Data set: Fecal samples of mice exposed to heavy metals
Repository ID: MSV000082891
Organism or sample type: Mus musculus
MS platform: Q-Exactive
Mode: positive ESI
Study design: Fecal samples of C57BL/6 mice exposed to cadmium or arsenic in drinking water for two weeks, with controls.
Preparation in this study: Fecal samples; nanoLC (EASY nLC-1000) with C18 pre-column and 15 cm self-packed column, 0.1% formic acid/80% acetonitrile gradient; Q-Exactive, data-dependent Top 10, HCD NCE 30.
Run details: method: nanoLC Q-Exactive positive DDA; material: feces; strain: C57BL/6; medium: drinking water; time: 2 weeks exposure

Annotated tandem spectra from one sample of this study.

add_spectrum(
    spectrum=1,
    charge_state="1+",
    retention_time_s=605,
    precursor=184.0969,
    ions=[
    (57.034, 3.4),
    (93.071, 5.4, "C7H9+ (C2H5NO3 lost)"),
    (95.086, 4.7, "C7H11+ (C2H3NO3 lost)"),
    (96.082, 2.8),
    (97.065, 3.0),
    (107.086, 5.5, "C8H11+ (CH3NO3 lost)"),
    (110.061, 12.5, "C6H8NO+ (C3H6O2 lost)"),
    (121.102, 7.4),
    (122.097, 6.1, "C8H12N+ (CH2O3 lost)"),
    (123.081, 4.5, "C8H11O+ (CH3NO2 lost)"),
    (124.076, 100.0, "C7H10NO+ (C2H4O2 lost)"),
    (137.096, 2.8),
    (138.091, 31.2, "C8H12NO+ (CH2O2 lost)"),
    (139.112, 4.2),
    (149.096, 4.8),
    (166.086, 31.3, "C9H12NO2+ (H2O lost)"),
    (167.107, 9.1),
    (184.097, 87.8, "C9H14NO3+ (precursor)")
]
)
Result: Likely formula C9H13NO3 ([M+H]+, ion C9H14NO3+).
Candidates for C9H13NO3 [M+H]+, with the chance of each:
CC1(C)OC(=O)C2C(=O)NCCC21, p=0.07
O=C(O)CC12CCCN1C(=O)CC2 (in silico), p=0.04
other, p=0.89

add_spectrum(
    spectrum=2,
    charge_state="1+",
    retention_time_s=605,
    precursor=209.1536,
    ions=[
    (69.034, 20.9, "C4H5O+"),
    (93.071, 15.5, "C7H9+"),
    (107.086, 17.6, "C8H11+"),
    (121.065, 8.0, "C8H9O+ (C5H12O lost)"),
    (121.102, 51.0, "C9H13+ (C4H8O2 lost)"),
    (125.096, 22.8, "C8H13O+ (C5H8O lost)"),
    (131.086, 34.5, "C10H11+ (C3H10O2 lost)"),
    (135.081, 11.2, "C9H11O+ (C4H10O lost)"),
    (135.117, 11.2, "C10H15+ (C3H6O2 lost)"),
    (145.102, 19.2, "C11H13+ (C2H8O2 lost)"),
    (149.096, 34.3, "C10H13O+ (C3H8O lost)"),
    (153.091, 10.0, "C9H13O2+ (C4H8 lost)"),
    (163.112, 41.6, "C11H15O+ (C2H6O lost)"),
    (167.107, 100.0, "C10H15O2+ (C3H6 lost)"),
    (173.133, 16.7, "C13H17+ (2 H2O lost)"),
    (191.107, 40.8),
    (191.143, 43.3, "C13H19O+ (H2O lost)"),
    (209.154, 40.5, "C13H21O2+ (precursor)")
]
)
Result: Ion formula C13H21O2+; adduct and structure open.

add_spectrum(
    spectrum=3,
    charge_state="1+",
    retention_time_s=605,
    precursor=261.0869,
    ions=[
    (95.086, 3.5),
    (97.065, 6.0, "C6H9O+"),
    (101.060, 4.5, "C5H9O2+"),
    (109.102, 4.8),
    (115.076, 3.8),
    (119.086, 4.4, "C9H11+"),
    (121.102, 5.9),
    (130.066, 4.0, "C9H8N+"),
    (133.102, 6.3, "C10H13+"),
    (151.112, 4.0),
    (161.096, 7.2, "C11H13O+ (C2N2O3 lost)"),
    (179.107, 8.9),
    (193.050, 5.3, "C10H9O4+ (C3H4N2 lost)"),
    (197.118, 7.6),
    (201.067, 39.8, "C11H9N2O2+ (C2H4O2 lost)"),
    (243.077, 100.0, "C13H11N2O3+ (H2O lost)"),
    (244.081, 3.8),
    (261.088, 26.0, "C13H13N2O4+ (precursor)")
]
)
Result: Likely formula C13H12N2O4 ([M+H]+, ion C13H13N2O4+).

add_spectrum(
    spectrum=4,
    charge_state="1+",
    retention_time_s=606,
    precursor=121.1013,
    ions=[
    (53.039, 2.6),
    (55.055, 4.4, "C4H7+ (C5H6 lost)"),
    (59.050, 2.9),
    (67.055, 14.8, "C5H7+ (C4H6 lost)"),
    (77.039, 4.9, "C6H5+ (C3H8 lost)"),
    (79.055, 40.5, "C6H7+ (C3H6 lost)"),
    (84.960, 46.3),
    (91.055, 23.7, "C7H7+ (C2H6 lost)"),
    (93.071, 100.0, "C7H9+ (C2H4 lost)"),
    (94.074, 2.5),
    (95.050, 22.3),
    (102.971, 4.2),
    (103.055, 8.7),
    (104.071, 4.5),
    (105.045, 7.9),
    (105.071, 17.4, "C8H9+ (CH4 lost)"),
    (119.086, 3.3),
    (121.102, 61.8, "C9H13+ (precursor)")
]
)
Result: Ion formula C9H13+; adduct and structure open.
Candidates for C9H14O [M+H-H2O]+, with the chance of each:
2-methylocta-3,5,7-trien-2-ol, C=CC=CC=CC(C)(C)O, p=0.13
nona-3,5,7-trien-2-ol, CC=CC=CC=CC(C)O, p=0.09
2,6-dimethylhept-5-en-3-yn-2-ol, CC(C)=CC#CC(C)(C)O, p=0.04
other, p=0.74

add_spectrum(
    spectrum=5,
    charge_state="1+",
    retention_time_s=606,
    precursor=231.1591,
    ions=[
    (81.071, 15.9, "C6H9+"),
    (93.070, 13.8, "C7H9+"),
    (95.086, 17.9, "C7H11+"),
    (97.065, 48.0, "C6H9O+"),
    (107.086, 17.8, "C8H11+"),
    (109.102, 14.1, "C8H13+"),
    (115.076, 100.0, "C6H11O2+"),
    (121.102, 21.0, "C9H13+"),
    (131.086, 14.1, "C10H11+"),
    (135.117, 69.5, "C10H15+ (C2H8O4 lost)"),
    (149.096, 28.1, "C10H13O+ (C2H10O3 lost)"),
    (155.107, 36.3, "C9H15O2+ (C3H8O2 lost)"),
    (159.081, 21.5),
    (167.107, 15.0, "C10H15O2+ (C2H8O2 lost)"),
    (177.091, 23.3),
    (177.128, 15.6, "C12H17O+ (3 H2O lost)"),
    (195.139, 17.2, "C12H19O2+ (2 H2O lost)"),
    (214.144, 15.1)
]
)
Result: C12H23O4+ fits the precursor and fragments; [M+H]+ of C12H22O4. Structure not assigned.

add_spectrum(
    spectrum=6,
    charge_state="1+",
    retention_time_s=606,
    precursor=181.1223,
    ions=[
    (67.055, 12.5, "C5H7+"),
    (79.055, 15.5, "C6H7+"),
    (81.071, 25.7, "C6H9+"),
    (93.071, 23.2, "C7H9+ (C4H8O2 lost)"),
    (107.086, 20.3, "C8H11+ (C3H6O2 lost)"),
    (119.086, 10.8, "C9H11+ (C2H6O2 lost)"),
    (121.066, 13.5, "C8H9O+ (C3H8O lost)"),
    (121.102, 100.0, "C9H13+ (C2H4O2 lost)"),
    (123.081, 24.4, "C8H11O+ (C3H6O lost)"),
    (135.081, 21.2, "C9H11O+ (C2H6O lost)"),
    (135.117, 28.5, "C10H15+ (CH2O2 lost)"),
    (145.102, 17.5, "C11H13+ (2 H2O lost)"),
    (153.055, 9.0),
    (163.039, 9.4),
    (163.076, 12.3),
    (163.112, 35.6, "C11H15O+ (H2O lost)"),
    (171.066, 9.3),
    (181.122, 30.4, "C11H17O2+ (precursor)")
]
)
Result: Likely formula C11H16O2 ([M+H]+, ion C11H17O2+).

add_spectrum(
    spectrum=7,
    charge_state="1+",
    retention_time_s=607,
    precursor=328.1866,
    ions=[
    (70.066, 100.0, "C4H8N+"),
    (86.097, 69.2, "C5H12N+"),
    (89.060, 11.1, "C4H9O2+"),
    (95.061, 6.4, "C5H7N2+"),
    (98.985, 8.1),
    (112.076, 7.6, "C6H10NO+"),
    (116.071, 70.4, "C5H10NO2+"),
    (121.040, 6.5, "C6H5N2O+"),
    (128.071, 6.1, "C6H10NO2+"),
    (134.060, 10.4, "C8H8NO+"),
    (139.050, 48.6, "C6H7N2O2+"),
    (140.071, 8.5, "C7H10NO2+"),
    (142.087, 8.2, "C7H12NO2+"),
    (145.065, 8.7, "C10H9O+"),
    (173.093, 17.9, "C7H13N2O3+"),
    (196.061, 8.1, "C9H10NO4+"),
    (197.093, 7.8, "C9H13N2O3+"),
    (229.155, 34.4, "C11H21N2O3+ (C4H5NO2 lost)")
]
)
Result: Likely formula C15H25N3O5 ([M+H]+, ion C15H26N3O5+).

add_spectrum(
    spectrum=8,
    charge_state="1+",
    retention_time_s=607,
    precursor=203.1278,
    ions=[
    (57.034, 14.0, "C3H5O+"),
    (67.055, 10.7, "C5H7+"),
    (69.071, 12.5, "C5H9+"),
    (71.050, 22.1, "C4H7O+"),
    (79.055, 27.2, "C6H7+"),
    (81.071, 16.6, "C6H9+"),
    (93.071, 37.3, "C7H9+"),
    (97.065, 36.5, "C6H9O+"),
    (105.071, 15.6, "C8H9+ (C2H10O4 lost)"),
    (107.086, 100.0, "C8H11+ (C2H8O4 lost)"),
    (115.076, 12.4, "C6H11O2+ (C4H8O2 lost)"),
    (121.102, 63.1, "C9H13+ (CH6O4 lost)"),
    (125.060, 11.6, "C7H9O2+ (C3H10O2 lost)"),
    (125.097, 15.4, "C8H13O+ (C2H6O3 lost)"),
    (131.086, 15.9, "C10H11+ (H8O4 lost)"),
    (139.112, 17.2, "C9H15O+ (CH2O2 + H2O lost)"),
    (149.097, 65.8, "C10H13O+ (3 H2O lost)"),
    (167.107, 29.5, "C10H15O2+ (2 H2O lost)")
]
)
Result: Likely formula C10H18O4 ([M+H]+, ion C10H19O4+).
